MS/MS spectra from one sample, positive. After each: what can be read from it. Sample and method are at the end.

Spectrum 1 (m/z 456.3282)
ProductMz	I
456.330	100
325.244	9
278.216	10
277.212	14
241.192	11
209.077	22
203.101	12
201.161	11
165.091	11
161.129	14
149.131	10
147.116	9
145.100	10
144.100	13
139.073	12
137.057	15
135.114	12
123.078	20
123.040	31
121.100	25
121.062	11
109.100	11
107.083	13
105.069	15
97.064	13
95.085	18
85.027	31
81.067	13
[M+H]+ of CAR 18:2;O2, C25H45NO6 (rule-based lipid annotation). Elutes at 5.5 min.
Peaks:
m/z 85.027 C4H5O2+
m/z 95.085 C7H11+
m/z 97.064 C6H9O+
m/z 105.069 C8H9+
m/z 109.100 C8H13+
m/z 121.100 C9H13+
m/z 139.073 C8H11O2+
m/z 144.100 C7H14NO2+
m/z 145.100 C11H13+
m/z 147.116 C11H15+
m/z 149.131 C11H17+
m/z 165.091 C10H13O2+
m/z 201.161 C15H21+
m/z 241.192 C18H25+
m/z 456.330 C25H46NO6+ precursor

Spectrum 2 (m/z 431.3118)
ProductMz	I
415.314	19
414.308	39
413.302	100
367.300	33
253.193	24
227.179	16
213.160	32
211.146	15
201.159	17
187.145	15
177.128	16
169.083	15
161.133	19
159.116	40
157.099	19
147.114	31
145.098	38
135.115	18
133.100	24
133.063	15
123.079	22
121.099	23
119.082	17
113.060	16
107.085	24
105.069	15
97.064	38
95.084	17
The ion is C27H43O4+. Likely class: Steroids and steroid derivatives. Elutes at 5.5 min.
Possible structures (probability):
CC(CCCC(C)(O)C(=O)O)C1CCC2C3C(O)CC4CC(O)CCC4(C)C3CC(O)C12C as [M+H-2H2O]+: 0.12
CC(=CCCC(C)C1CCC2C3C(O)CC4CC(O)CCC4(C)C3CC(O)C12C)C(=O)O as [M+H-H2O]+: 0.04
CC(CCC(O)C(C)C(=O)O)C1CCC2C3C(O)CC4CC(O)CCC4(C)C3CC(O)C12C as [M+H-2H2O]+: 0.03
not listed: 0.81
Peaks:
m/z 95.084 C7H11+
m/z 97.064 C6H9O+
m/z 105.069 C8H9+
m/z 107.085 C8H11+
m/z 113.060 C6H9O2+
m/z 121.099 C9H13+
m/z 133.063 C9H9O+
m/z 133.100 C10H13+
m/z 135.115 C10H15+
m/z 147.114 C11H15+
m/z 157.099 C12H13+
m/z 159.116 C12H15+
m/z 161.133 C12H17+
m/z 169.083 C9H13O3+
m/z 177.128 C12H17O+
m/z 211.146 C16H19+
m/z 227.179 C17H23+
m/z 253.193 C19H25+
m/z 367.300 C26H39O+ (CH2O2 + H2O lost)
m/z 413.302 C27H41O3+ (H2O lost)

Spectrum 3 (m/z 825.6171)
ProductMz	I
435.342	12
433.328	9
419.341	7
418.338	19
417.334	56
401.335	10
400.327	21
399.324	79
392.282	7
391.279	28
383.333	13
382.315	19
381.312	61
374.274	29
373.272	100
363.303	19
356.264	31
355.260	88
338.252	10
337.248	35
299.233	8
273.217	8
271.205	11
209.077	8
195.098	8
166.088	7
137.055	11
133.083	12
No annotation. Elutes at 5.6 min.

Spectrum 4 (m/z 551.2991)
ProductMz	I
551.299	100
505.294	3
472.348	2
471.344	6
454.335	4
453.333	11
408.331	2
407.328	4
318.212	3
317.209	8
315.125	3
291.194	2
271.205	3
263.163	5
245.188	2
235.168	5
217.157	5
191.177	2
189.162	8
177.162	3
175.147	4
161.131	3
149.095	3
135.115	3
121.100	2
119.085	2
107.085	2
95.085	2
Likely formula C30H46O7S ([M+H]+, ion C30H47O7S+). Likely class: Prenol lipids. Elutes at 5.6 min.
Possible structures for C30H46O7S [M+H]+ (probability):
CC1(C(=O)O)CCC2(C)CCC3(C)C(=CC(=O)C4C5(C)CCC(OS(=O)(=O)O)C(C)(C)C5CCC43C)C2C1 (in silico): 0.20
not listed: 0.80
Peaks:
m/z 95.085 C7H11+
m/z 107.085 C8H11+
m/z 119.085 C9H11+
m/z 121.100 C9H13+
m/z 135.115 C10H15+
m/z 149.095 C10H13O+
m/z 161.131 C12H17+
m/z 175.147 C13H19+
m/z 177.162 C13H21+
m/z 189.162 C14H21+
m/z 191.177 C14H23+
m/z 217.157 C15H21O+
m/z 235.168 C15H23O2+
m/z 245.188 C17H25O+
m/z 263.163 C16H23O3+
m/z 271.205 C19H27O+
m/z 291.194 C18H27O3+
m/z 317.209 C20H29O3+
m/z 453.333 C30H45O3+ (H2O4S lost)
m/z 471.344 C30H47O4+ (SO3 lost)
m/z 505.294 C29H45O5S+ (CH2O2 lost)
m/z 551.299 C30H47O7S+ precursor

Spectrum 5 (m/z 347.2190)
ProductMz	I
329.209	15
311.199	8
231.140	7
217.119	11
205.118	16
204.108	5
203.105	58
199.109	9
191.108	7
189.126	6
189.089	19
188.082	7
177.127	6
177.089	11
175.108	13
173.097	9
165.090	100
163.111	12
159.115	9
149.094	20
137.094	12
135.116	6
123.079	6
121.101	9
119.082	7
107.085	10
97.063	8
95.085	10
Likely formula C21H30O4 ([M+H]+, ion C21H31O4+). Elutes at 5.7 min.
Possible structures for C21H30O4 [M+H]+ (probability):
Cc1c(C)c2c(c(C)c1O)C=CC(C)(CCCC(C)CCC(=O)O)O2 (in silico): 0.13
not listed: 0.87
Peaks:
m/z 95.085 C7H11+
m/z 97.063 C6H9O+
m/z 107.085 C8H11+
m/z 121.101 C9H13+
m/z 135.116 C10H15+
m/z 137.094 C9H13O+
m/z 149.094 C10H13O+
m/z 159.115 C12H15+
m/z 163.111 C11H15O+
m/z 165.090 C10H13O2+
m/z 173.097 C12H13O+
m/z 177.089 C11H13O2+
m/z 177.127 C12H17O+
m/z 189.089 C12H13O2+
m/z 189.126 C13H17O+
m/z 191.108 C12H15O2+
m/z 199.109 C14H15O+
m/z 203.105 C13H15O2+
m/z 217.119 C14H17O2+
m/z 231.140 C15H19O2+
m/z 311.199 C21H27O2+ (2 H2O lost)
m/z 329.209 C21H29O3+ (H2O lost)

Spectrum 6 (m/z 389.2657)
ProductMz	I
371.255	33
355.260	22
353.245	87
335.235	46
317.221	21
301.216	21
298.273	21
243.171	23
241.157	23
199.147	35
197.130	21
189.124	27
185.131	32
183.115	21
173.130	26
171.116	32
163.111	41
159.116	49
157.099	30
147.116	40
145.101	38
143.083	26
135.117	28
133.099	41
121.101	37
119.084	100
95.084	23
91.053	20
[M+H]+ of C24H36O4; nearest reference CC(CCC(=O)O)C1CCC2C3C(=O)CC4CC(=O)CCC4(C)C3CCC12C, or a close isomer. Alternative with the same formula: CC(CCC(=O)O)C1CCC2C3CC(=O)C4CC(=O)CCC4(C)C3CCC12C. Elutes at 5.8 min.
Peaks:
m/z 119.084 C9H11+
m/z 121.101 C9H13+
m/z 133.099 C10H13+
m/z 135.117 C10H15+
m/z 143.083 C11H11+
m/z 145.101 C11H13+
m/z 147.116 C11H15+
m/z 157.099 C12H13+
m/z 159.116 C12H15+
m/z 163.111 C11H15O+
m/z 171.116 C13H15+
m/z 173.130 C13H17+
m/z 183.115 C14H15+
m/z 185.131 C14H17+
m/z 197.130 C15H17+
m/z 199.147 C15H19+
m/z 241.157 C17H21O+
m/z 243.171 C17H23O+
m/z 301.216 C20H29O2+ (C4H8O2 lost)
m/z 335.235 C24H31O+ (3 H2O lost)
m/z 353.245 C24H33O2+ (2 H2O lost)
m/z 371.255 C24H35O3+ (H2O lost)

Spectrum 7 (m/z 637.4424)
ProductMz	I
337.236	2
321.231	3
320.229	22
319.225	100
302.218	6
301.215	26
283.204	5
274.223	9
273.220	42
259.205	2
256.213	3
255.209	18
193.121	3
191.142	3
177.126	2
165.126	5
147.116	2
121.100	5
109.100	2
The ion is C40H61O6+. Elutes at 5.9 min.
Peaks:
m/z 121.100 C9H13+
m/z 165.126 C11H17O+
m/z 255.209 C19H27+
m/z 273.220 C19H29O+
m/z 283.204 C20H27O+
m/z 301.215 C20H29O2+
m/z 319.225 C20H31O3+

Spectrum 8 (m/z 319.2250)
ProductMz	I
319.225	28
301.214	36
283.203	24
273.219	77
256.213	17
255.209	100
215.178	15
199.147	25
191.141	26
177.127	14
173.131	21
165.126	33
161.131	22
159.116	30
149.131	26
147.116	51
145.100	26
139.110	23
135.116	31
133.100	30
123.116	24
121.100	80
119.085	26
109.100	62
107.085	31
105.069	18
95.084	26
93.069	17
The ion is C20H31O3+. Likely class: Prenol lipids. Elutes at 5.9 min.
Peaks:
m/z 93.069 C7H9+
m/z 95.084 C7H11+
m/z 105.069 C8H9+
m/z 107.085 C8H11+
m/z 109.100 C8H13+
m/z 119.085 C9H11+
m/z 121.100 C9H13+
m/z 123.116 C9H15+
m/z 133.100 C10H13+
m/z 135.116 C10H15+
m/z 139.110 C9H15O+
m/z 145.100 C11H13+
m/z 147.116 C11H15+
m/z 149.131 C11H17+
m/z 159.116 C12H15+
m/z 161.131 C12H17+
m/z 165.126 C11H17O+
m/z 173.131 C13H17+
m/z 177.127 C12H17O+
m/z 191.141 C13H19O+
m/z 199.147 C15H19+
m/z 215.178 C16H23+
m/z 255.209 C19H27+ (CH2O2 + H2O lost)
m/z 273.219 C19H29O+ (CH2O2 lost)
m/z 283.203 C20H27O+ (2 H2O lost)
m/z 301.214 C20H29O2+ (H2O lost)
m/z 319.225 C20H31O3+ precursor

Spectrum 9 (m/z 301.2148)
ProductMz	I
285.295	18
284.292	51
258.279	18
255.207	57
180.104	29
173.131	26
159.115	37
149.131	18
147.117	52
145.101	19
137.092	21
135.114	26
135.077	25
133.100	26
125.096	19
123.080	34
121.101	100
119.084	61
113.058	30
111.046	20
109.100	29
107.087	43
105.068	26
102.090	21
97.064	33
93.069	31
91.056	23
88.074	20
The ion is C20H29O2+. Elutes at 5.9 min.
Possible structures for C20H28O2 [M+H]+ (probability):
19-Norprogesterone, CC(=O)C1CCC2C3CCC4=CC(=O)CCC4C3CCC12C: 0.27
not listed: 0.73
Peaks:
m/z 93.069 C7H9+
m/z 97.064 C6H9O+
m/z 105.068 C8H9+
m/z 109.100 C8H13+
m/z 113.058 C6H9O2+
m/z 119.084 C9H11+
m/z 121.101 C9H13+
m/z 125.096 C8H13O+
m/z 133.100 C10H13+
m/z 145.101 C11H13+
m/z 147.117 C11H15+
m/z 149.131 C11H17+
m/z 159.115 C12H15+
m/z 173.131 C13H17+
m/z 255.207 C19H27+ (CH2O2 lost)

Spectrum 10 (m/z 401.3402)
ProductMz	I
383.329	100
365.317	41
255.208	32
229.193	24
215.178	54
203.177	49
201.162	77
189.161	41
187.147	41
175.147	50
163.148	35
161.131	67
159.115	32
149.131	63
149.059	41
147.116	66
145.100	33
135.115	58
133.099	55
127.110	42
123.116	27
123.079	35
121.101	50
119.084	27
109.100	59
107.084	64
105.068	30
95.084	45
The ion is C27H45O2+. Elutes at 5.9 min.
Peaks:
m/z 95.084 C7H11+
m/z 105.068 C8H9+
m/z 107.084 C8H11+
m/z 109.100 C8H13+
m/z 119.084 C9H11+
m/z 121.101 C9H13+
m/z 123.116 C9H15+
m/z 127.110 C8H15O+
m/z 133.099 C10H13+
m/z 135.115 C10H15+
m/z 145.100 C11H13+
m/z 147.116 C11H15+
m/z 149.059 C9H9O2+
m/z 149.131 C11H17+
m/z 159.115 C12H15+
m/z 161.131 C12H17+
m/z 163.148 C12H19+
m/z 175.147 C13H19+
m/z 187.147 C14H19+
m/z 189.161 C14H21+
m/z 201.162 C15H21+
m/z 203.177 C15H23+
m/z 215.178 C16H23+
m/z 229.193 C17H25+
m/z 255.208 C19H27+
m/z 365.317 C27H41+ (2 H2O lost)
m/z 383.329 C27H43O+ (H2O lost)

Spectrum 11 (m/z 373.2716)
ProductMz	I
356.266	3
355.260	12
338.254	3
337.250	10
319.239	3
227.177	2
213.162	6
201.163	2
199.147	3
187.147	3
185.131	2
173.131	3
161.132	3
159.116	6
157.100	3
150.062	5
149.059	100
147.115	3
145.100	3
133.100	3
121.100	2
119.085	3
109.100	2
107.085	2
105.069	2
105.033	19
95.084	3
The ion is C24H37O3+. Elutes at 6.0 min.
Possible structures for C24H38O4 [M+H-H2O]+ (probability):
7alpha-hydroxy-3-oxo-5beta-cholan-24-oate, CC(CCC(=O)O)C1CCC2C3C(O)CC4CC(=O)CCC4(C)C3CCC12C: 0.26
12alpha-hydroxy-3-oxo-5beta-cholan-24-oate, CC(CCC(=O)O)C1CCC2C3CCC4CC(=O)CCC4(C)C3CC(O)C12C: 0.11
6beta-Hydroxy-3-oxo-5beta-cholan-24-oic Acid, CC(CCC(=O)O)C1CCC2C3CC(O)C4CC(=O)CCC4(C)C3CCC12C: 0.04
not listed: 0.59
Peaks:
m/z 105.033 C7H5O+
m/z 149.059 C9H9O2+
m/z 159.116 C12H15+
m/z 213.162 C16H21+
m/z 337.250 C24H33O+ (2 H2O lost)
m/z 355.260 C24H35O2+ (H2O lost)

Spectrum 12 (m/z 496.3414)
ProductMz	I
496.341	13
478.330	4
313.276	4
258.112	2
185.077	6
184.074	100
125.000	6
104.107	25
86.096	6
Lipid LPC 16:0 (C24H50NO7P, [M+H]+), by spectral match. Elutes at 6.4 min.
Peaks:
m/z 86.096 C5H12N+
m/z 104.107 C5H14NO+
m/z 125.000 C2H6O4P+
m/z 478.330 C24H49NO6P+ (H2O lost)
m/z 496.341 C24H51NO7P+ precursor

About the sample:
Organism: Homo sapiens
Acquired on: maXis
Method: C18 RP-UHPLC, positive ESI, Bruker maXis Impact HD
Material: feces (swab extract)
Extract: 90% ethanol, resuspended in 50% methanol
Project: feeding study
